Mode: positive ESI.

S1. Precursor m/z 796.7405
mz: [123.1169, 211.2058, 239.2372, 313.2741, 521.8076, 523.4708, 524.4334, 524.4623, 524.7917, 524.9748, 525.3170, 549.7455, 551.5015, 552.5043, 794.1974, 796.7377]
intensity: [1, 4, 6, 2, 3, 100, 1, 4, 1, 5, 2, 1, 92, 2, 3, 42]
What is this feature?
Level 3: TG 46:0 | C49H94O6 | [M+NH4]+. tR 614 s.
Peaks:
- 796.7377: C49H98NO6+ precursor
- 551.5015: C35H67O4+
- 523.4708: C33H63O4+
- 239.2372: C16H31O+

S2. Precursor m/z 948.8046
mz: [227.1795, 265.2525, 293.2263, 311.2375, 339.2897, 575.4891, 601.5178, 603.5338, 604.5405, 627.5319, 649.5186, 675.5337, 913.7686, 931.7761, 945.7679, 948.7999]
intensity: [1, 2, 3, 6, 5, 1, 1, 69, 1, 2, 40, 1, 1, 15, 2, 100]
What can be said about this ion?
triacylglycerol; TG 58:8; C61H102O6; [M+NH4]+. tR 615 s.
Peaks:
- 948.7999: C61H106NO6+ precursor
- 931.7761: C61H103O6+ (loss of NH3)
- 649.5186: C43H69O4+
- 603.5338: C39H71O4+
- 339.2897: C21H39O3+
- 311.2375: C22H31O+
- 293.2263: C22H29+

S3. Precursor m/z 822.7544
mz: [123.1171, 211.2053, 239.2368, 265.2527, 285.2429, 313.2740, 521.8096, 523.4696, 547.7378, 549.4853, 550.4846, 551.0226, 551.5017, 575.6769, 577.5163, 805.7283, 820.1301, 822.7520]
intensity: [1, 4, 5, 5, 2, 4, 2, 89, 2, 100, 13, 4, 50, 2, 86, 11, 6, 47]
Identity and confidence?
Lipid: TG 48:1 (C51H96O6, [M+NH4]+). tR 616 s.
Peaks:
- 822.7520: C51H100NO6+ precursor
- 805.7283: C51H97O6+ (loss of NH3)
- 577.5163: C37H69O4+
- 551.5017: C35H67O4+
- 550.4846: C34H64NO4+
- 549.4853: C35H65O4+
- 523.4696: C33H63O4+
- 265.2527: C18H33O+
- 239.2368: C16H31O+

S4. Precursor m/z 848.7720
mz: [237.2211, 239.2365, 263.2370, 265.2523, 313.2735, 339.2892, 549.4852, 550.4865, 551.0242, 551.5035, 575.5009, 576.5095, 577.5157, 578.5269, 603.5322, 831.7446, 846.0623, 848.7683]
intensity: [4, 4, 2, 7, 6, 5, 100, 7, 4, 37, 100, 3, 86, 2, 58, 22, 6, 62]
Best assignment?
[M+NH4]+ of TG 50:2, C53H98O6 (rule-based lipid annotation). tR 619 s.
Peaks:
- 848.7683: C53H102NO6+ precursor
- 831.7446: C53H99O6+ (loss of NH3)
- 603.5322: C39H71O4+
- 577.5157: C37H69O4+
- 575.5009: C37H67O4+
- 551.5035: C35H67O4+
- 549.4852: C35H65O4+
- 339.2892: C21H39O3+
- 313.2735: C19H37O3+
- 265.2523: C18H33O+
- 239.2365: C16H31O+
- 237.2211: C16H29O+

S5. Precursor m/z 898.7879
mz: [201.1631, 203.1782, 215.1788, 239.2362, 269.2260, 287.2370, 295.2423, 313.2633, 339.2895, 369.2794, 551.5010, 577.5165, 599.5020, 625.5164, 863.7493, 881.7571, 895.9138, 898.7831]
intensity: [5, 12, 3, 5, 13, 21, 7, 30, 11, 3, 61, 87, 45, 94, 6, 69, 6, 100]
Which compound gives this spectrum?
[M+NH4]+ of TG 54:5, C57H100O6 (rule-based lipid annotation). tR 620 s.
Peaks:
- 898.7831: C57H104NO6+ precursor
- 881.7571: C57H101O6+ (loss of NH3)
- 863.7493: C57H99O5+ (loss of H2O + NH3)
- 625.5164: C41H69O4+
- 599.5020: C39H67O4+
- 577.5165: C37H69O4+
- 551.5010: C35H67O4+
- 339.2895: C21H39O3+
- 295.2423: C22H31+
- 287.2370: C20H31O+
- 269.2260: C20H29+
- 239.2362: C16H31O+
- 203.1782: C15H23+
- 201.1631: C15H21+

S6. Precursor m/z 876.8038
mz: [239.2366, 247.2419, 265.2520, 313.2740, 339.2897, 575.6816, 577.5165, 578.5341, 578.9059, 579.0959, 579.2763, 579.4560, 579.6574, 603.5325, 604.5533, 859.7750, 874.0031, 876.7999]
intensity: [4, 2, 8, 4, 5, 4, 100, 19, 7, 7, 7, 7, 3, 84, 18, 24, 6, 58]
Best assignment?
triacylglycerol; TG 52:2; C55H102O6; [M+NH4]+. tR 633 s.
Peaks:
- 876.7999: C55H106NO6+ precursor
- 859.7750: C55H103O6+ (loss of NH3)
- 604.5533: C35H74NO6+
- 603.5325: C39H71O4+
- 577.5165: C37H69O4+
- 339.2897: C21H39O3+
- 265.2520: C18H33O+

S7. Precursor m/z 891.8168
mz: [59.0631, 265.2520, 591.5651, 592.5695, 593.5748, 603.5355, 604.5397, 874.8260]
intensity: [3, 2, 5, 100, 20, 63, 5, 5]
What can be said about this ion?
No annotation. tR 634 s.

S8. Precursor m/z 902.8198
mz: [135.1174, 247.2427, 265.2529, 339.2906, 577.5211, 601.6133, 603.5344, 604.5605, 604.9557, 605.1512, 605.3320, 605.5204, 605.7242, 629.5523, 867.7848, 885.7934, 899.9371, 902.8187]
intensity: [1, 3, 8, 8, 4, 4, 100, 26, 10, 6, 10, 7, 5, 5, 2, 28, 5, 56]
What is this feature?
triacylglycerol; TG 54:3; C57H104O6; [M+NH4]+. tR 635 s.
Peaks:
- 902.8187: C57H108NO6+ precursor
- 885.7934: C57H105O6+ (loss of NH3)
- 629.5523: C41H73O4+
- 603.5344: C39H71O4+
- 339.2906: C21H39O3+
- 265.2529: C18H33O+

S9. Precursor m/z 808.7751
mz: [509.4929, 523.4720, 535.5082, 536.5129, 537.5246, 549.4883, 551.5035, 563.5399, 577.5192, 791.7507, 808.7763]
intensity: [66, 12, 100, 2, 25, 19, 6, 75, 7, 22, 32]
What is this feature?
Ion C51H102NO5+, likely [M+NH4]+ of C51H98O5; structure open. Likely class: Glycerolipids. tR 639 s.
Peaks:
- 808.7763: C51H102NO5+ precursor
- 791.7507: C51H99O5+ (loss of NH3)
- 563.5399: C37H71O3+
- 551.5035: C35H67O4+
- 537.5246: C35H69O3+
- 535.5082: C35H67O3+
- 523.4720: C33H63O4+
- 509.4929: C33H65O3+

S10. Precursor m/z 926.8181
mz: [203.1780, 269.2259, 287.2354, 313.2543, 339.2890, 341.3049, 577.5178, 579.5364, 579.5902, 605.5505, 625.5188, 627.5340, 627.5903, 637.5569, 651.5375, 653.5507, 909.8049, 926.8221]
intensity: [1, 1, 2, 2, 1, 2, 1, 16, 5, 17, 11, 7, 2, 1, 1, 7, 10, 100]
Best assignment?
triacylglycerol; TG 56:5; C59H104O6; [M+NH4]+. tR 639 s.
Peaks:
- 926.8221: C59H108NO6+ precursor
- 653.5507: C43H73O4+
- 637.5569: C43H73O3+
- 627.5903: C39H79O5+
- 627.5340: C41H71O4+
- 625.5188: C41H69O4+
- 605.5505: C39H73O4+
- 579.5902: C42H75+
- 579.5364: C37H71O4+
- 577.5178: C37H69O4+
- 341.3049: C21H41O3+
- 339.2890: C21H39O3+
- 313.2543: C22H33O+
- 287.2354: C20H31O+
- 269.2259: C20H29+
- 203.1780: C15H23+

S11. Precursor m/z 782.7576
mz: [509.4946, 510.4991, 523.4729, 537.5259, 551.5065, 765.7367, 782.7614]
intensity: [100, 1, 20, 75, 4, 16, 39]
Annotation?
Ion C49H100NO5+, likely [M+NH4]+ of C49H96O5; structure open. Likely class: Glycerolipids. tR 642 s.
Peaks:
- 782.7614: C49H100NO5+ precursor
- 765.7367: C49H97O5+ (loss of NH3)
- 537.5259: C35H69O3+
- 509.4946: C33H65O3+

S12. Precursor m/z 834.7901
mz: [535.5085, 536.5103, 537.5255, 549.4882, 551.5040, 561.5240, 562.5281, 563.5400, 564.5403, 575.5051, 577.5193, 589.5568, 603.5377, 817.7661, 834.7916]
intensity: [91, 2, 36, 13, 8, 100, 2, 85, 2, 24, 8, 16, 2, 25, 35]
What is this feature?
Ion C53H104NO5+, likely [M+NH4]+ of C53H100O5; structure open. tR 642 s.
Peaks:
- 834.7916: C53H104NO5+ precursor
- 817.7661: C53H101O5+ (loss of NH3)
- 589.5568: C39H73O3+
- 577.5193: C37H69O4+
- 563.5400: C37H71O3+
- 561.5240: C37H69O3+
- 551.5040: C35H67O4+
- 549.4882: C35H65O4+
- 537.5255: C35H69O3+
- 535.5085: C35H67O3+

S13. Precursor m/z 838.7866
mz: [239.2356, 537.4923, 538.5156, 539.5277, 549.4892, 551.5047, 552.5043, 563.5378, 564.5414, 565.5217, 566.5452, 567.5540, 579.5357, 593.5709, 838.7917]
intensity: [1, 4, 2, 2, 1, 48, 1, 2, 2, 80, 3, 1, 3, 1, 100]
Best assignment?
Lipid: TG 49:0 (C52H100O6, [M+NH4]+). tR 642 s.
Peaks:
- 838.7917: C52H104NO6+ precursor
- 579.5357: C37H71O4+
- 565.5217: C36H69O4+
- 551.5047: C35H67O4+

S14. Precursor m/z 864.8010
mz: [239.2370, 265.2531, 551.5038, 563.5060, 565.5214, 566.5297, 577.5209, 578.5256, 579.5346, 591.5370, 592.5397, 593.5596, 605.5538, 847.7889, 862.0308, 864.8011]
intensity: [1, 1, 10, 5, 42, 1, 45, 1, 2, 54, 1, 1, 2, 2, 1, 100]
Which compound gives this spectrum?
triacylglycerol; TG 51:1; C54H102O6; [M+NH4]+. tR 643 s.
Peaks:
- 864.8011: C54H106NO6+ precursor
- 591.5370: C38H71O4+
- 577.5209: C37H69O4+
- 565.5214: C36H69O4+
- 563.5060: C36H67O4+
- 551.5038: C35H67O4+

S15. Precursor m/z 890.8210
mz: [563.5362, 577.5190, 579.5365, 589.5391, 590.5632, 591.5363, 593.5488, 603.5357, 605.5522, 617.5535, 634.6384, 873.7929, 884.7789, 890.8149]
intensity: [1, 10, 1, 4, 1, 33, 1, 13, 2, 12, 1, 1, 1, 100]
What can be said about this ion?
[M+NH4]+ of TG 53:2, C56H104O6 (rule-based lipid annotation). tR 645 s.
Peaks:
- 890.8149: C56H108NO6+ precursor
- 617.5535: C40H73O4+
- 605.5522: C39H73O4+
- 603.5357: C39H71O4+
- 591.5363: C38H71O4+
- 589.5391: C35H73O6+
- 579.5365: C37H71O4+
- 577.5190: C37H69O4+

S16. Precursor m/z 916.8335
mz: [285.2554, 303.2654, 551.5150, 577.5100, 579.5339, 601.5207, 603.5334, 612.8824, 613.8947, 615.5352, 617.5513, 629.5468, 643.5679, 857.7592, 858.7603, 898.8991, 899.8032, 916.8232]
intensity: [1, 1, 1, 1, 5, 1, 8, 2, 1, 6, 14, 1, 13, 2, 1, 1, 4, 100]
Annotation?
[M+NH4]+ of TG 55:3, C58H106O6 (rule-based lipid annotation). tR 645 s.
Peaks:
- 916.8232: C58H110NO6+ precursor
- 899.8032: C58H107O6+ (loss of NH3)
- 857.7592: C55H101O6+ (loss of C3H9N)
- 643.5679: C42H75O4+
- 629.5468: C41H73O4+
- 617.5513: C40H73O4+
- 615.5352: C40H71O4+
- 603.5334: C39H71O4+
- 601.5207: C39H69O4+
- 579.5339: C37H71O4+

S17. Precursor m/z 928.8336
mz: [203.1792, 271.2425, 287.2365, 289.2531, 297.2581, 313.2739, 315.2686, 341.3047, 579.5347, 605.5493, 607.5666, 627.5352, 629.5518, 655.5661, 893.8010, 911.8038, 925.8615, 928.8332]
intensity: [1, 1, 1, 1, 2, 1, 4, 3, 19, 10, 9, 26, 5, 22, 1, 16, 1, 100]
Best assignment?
Lipid: TG 56:4 (C59H106O6, [M+NH4]+). tR 645 s.
Peaks:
- 928.8332: C59H110NO6+ precursor
- 911.8038: C59H107O6+ (loss of NH3)
- 655.5661: C43H75O4+
- 629.5518: C41H73O4+
- 627.5352: C41H71O4+
- 607.5666: C39H75O4+
- 605.5493: C39H73O4+
- 579.5347: C37H71O4+
- 341.3047: C21H41O3+
- 315.2686: C22H35O+
- 313.2739: C19H37O3+
- 297.2581: C22H33+
- 289.2531: C20H33O+
- 287.2365: C20H31O+
- 203.1792: C15H23+

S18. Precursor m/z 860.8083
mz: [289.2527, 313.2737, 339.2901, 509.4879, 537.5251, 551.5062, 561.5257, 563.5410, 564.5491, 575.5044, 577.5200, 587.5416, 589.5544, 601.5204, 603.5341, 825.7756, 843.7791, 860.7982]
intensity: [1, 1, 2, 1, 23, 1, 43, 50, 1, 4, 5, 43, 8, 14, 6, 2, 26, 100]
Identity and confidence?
Ion C55H106NO5+, likely [M+NH4]+ of C55H102O5; structure open. Likely class: Glycerolipids. tR 647 s.
Peaks:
- 860.7982: C55H106NO5+ precursor
- 843.7791: C55H103O5+ (loss of NH3)
- 603.5341: C39H71O4+
- 589.5544: C39H73O3+
- 587.5416: C39H71O3+
- 577.5200: C37H69O4+
- 575.5044: C37H67O4+
- 563.5410: C37H71O3+
- 561.5257: C37H69O3+
- 537.5251: C35H69O3+

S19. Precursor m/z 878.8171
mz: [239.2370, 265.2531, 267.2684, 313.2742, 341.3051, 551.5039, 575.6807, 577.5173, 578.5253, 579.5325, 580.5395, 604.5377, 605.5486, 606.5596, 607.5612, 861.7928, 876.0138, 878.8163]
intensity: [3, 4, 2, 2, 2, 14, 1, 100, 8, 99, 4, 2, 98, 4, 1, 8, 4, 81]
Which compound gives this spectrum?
Level 3: TG 52:1 | C55H104O6 | [M+NH4]+. tR 649 s.
Peaks:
- 878.8163: C55H108NO6+ precursor
- 861.7928: C55H105O6+ (loss of NH3)
- 605.5486: C39H73O4+
- 579.5325: C37H71O4+
- 577.5173: C37H69O4+
- 551.5039: C35H67O4+

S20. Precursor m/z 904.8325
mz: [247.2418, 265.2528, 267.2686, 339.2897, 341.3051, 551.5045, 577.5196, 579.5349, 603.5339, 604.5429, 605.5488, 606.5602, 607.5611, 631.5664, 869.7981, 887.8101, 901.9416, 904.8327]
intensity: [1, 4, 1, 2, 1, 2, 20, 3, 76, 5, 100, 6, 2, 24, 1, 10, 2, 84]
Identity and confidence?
Lipid: TG 54:2 (C57H106O6, [M+NH4]+). tR 650 s.
Peaks:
- 904.8327: C57H110NO6+ precursor
- 887.8101: C57H107O6+ (loss of NH3)
- 631.5664: C41H75O4+
- 605.5488: C39H73O4+
- 603.5339: C39H71O4+
- 577.5196: C37H69O4+

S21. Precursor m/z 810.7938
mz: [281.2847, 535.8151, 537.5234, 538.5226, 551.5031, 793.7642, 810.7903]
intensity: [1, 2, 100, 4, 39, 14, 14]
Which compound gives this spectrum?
Ion formula probably C51H104NO5+. tR 655 s.
Peaks:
- 810.7903: C51H104NO5+ precursor
- 793.7642: C51H101O5+ (loss of NH3)
- 538.5226: C34H68NO3+
- 537.5234: C35H69O3+

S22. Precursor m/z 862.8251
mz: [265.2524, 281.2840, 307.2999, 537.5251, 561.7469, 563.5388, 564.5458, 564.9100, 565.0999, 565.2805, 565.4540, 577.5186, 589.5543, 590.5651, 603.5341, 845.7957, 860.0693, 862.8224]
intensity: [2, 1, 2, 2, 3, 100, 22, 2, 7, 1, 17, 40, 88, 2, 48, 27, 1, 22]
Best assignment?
Ion formula probably C55H108NO5+. tR 655 s.
Peaks:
- 862.8224: C55H108NO5+ precursor
- 845.7957: C55H105O5+ (loss of NH3)
- 589.5543: C39H73O3+
- 577.5186: C37H69O4+
- 563.5388: C37H71O3+

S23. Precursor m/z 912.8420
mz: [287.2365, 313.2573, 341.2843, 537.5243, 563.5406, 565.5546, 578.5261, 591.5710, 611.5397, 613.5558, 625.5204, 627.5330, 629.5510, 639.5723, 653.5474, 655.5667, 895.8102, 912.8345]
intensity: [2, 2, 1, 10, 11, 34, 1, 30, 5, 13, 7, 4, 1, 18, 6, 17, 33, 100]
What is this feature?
Ion C59H110NO5+, likely [M+NH4]+ of C59H106O5; structure open. tR 656 s.
Peaks:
- 912.8345: C59H110NO5+ precursor
- 895.8102: C59H107O5+ (loss of NH3)
- 655.5667: C43H75O4+
- 639.5723: C43H75O3+
- 627.5330: C41H71O4+
- 613.5558: C41H73O3+
- 611.5397: C41H71O3+
- 591.5710: C39H75O3+
- 565.5546: C37H73O3+
- 563.5406: C37H71O3+
- 537.5243: C35H69O3+
- 287.2365: C20H31O+

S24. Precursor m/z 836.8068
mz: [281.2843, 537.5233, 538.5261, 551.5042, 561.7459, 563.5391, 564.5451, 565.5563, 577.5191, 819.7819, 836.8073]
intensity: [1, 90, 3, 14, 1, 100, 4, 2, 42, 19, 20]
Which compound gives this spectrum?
Ion formula probably C53H106NO5+. tR 657 s.
Peaks:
- 836.8073: C53H106NO5+ precursor
- 819.7819: C53H103O5+ (loss of NH3)
- 563.5391: C37H71O3+
- 551.5042: C35H67O4+
- 537.5233: C35H69O3+

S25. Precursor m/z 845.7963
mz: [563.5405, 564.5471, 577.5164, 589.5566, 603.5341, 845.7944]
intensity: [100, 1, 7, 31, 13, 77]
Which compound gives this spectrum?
Ion formula probably C55H105O5+. tR 657 s.
Peaks:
- 845.7944: C55H105O5+ precursor
- 603.5341: C39H71O4+
- 589.5566: C39H73O3+
- 577.5164: C37H69O4+
- 563.5405: C37H71O3+

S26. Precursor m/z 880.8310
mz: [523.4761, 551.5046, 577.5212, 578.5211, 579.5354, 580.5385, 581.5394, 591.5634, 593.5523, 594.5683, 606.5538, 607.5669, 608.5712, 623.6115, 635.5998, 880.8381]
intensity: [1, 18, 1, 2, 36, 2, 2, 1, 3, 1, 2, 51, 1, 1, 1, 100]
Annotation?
[M+NH4]+ of TG 52:0, C55H106O6 (rule-based lipid annotation). tR 662 s.
Peaks:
- 880.8381: C55H110NO6+ precursor
- 607.5669: C39H75O4+
- 593.5523: C38H73O4+
- 579.5354: C37H71O4+
- 551.5046: C35H67O4+

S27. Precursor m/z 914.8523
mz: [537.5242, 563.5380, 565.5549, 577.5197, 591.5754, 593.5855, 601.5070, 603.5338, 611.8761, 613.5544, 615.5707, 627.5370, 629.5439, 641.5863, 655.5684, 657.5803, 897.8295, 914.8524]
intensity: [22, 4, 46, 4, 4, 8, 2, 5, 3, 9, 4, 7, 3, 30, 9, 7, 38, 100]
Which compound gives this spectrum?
Ion formula probably C59H112NO5+. tR 665 s.
Peaks:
- 914.8524: C59H112NO5+ precursor
- 897.8295: C59H109O5+ (loss of NH3)
- 657.5803: C43H77O4+
- 641.5863: C43H77O3+
- 615.5707: C41H75O3+
- 613.5544: C41H73O3+
- 603.5338: C39H71O4+
- 593.5855: C39H77O3+
- 577.5197: C37H69O4+
- 565.5549: C37H73O3+
- 563.5380: C37H71O3+
- 537.5242: C35H69O3+

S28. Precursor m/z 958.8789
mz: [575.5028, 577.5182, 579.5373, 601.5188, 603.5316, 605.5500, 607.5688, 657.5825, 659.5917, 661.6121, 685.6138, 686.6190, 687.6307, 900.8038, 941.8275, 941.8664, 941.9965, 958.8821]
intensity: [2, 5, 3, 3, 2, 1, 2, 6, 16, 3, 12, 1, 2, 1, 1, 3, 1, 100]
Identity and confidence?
triacylglycerol; TG 58:3; C61H112O6; [M+NH4]+. tR 666 s.
Peaks:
- 958.8821: C61H116NO6+ precursor
- 900.8038: C57H106NO6+ (loss of C4H10)
- 687.6307: C45H83O4+
- 685.6138: C45H81O4+
- 661.6121: C43H81O4+
- 657.5825: C43H77O4+
- 607.5688: C39H75O4+
- 605.5500: C39H73O4+
- 603.5316: C39H71O4+
- 601.5188: C39H69O4+
- 579.5373: C37H71O4+
- 577.5182: C37H69O4+
- 575.5028: C37H67O4+

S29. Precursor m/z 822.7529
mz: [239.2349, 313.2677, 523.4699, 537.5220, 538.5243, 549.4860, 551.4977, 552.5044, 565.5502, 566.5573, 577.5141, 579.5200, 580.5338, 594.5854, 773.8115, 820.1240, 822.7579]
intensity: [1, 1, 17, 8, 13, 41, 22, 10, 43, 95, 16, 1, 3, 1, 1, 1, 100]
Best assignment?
triacylglycerol; TG 48:1; C51H96O6; [M+NH4]+. tR 668 s.
Peaks:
- 822.7579: C51H100NO6+ precursor
- 549.4860: C35H65O4+
- 537.5220: C35H69O3+
- 523.4699: C33H63O4+

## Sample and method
Species: Mus musculus
Sample: treatment: palmitate + oleate; genotype: RAGE knockout; method: QTOF positive mode; material: macrophages
Study: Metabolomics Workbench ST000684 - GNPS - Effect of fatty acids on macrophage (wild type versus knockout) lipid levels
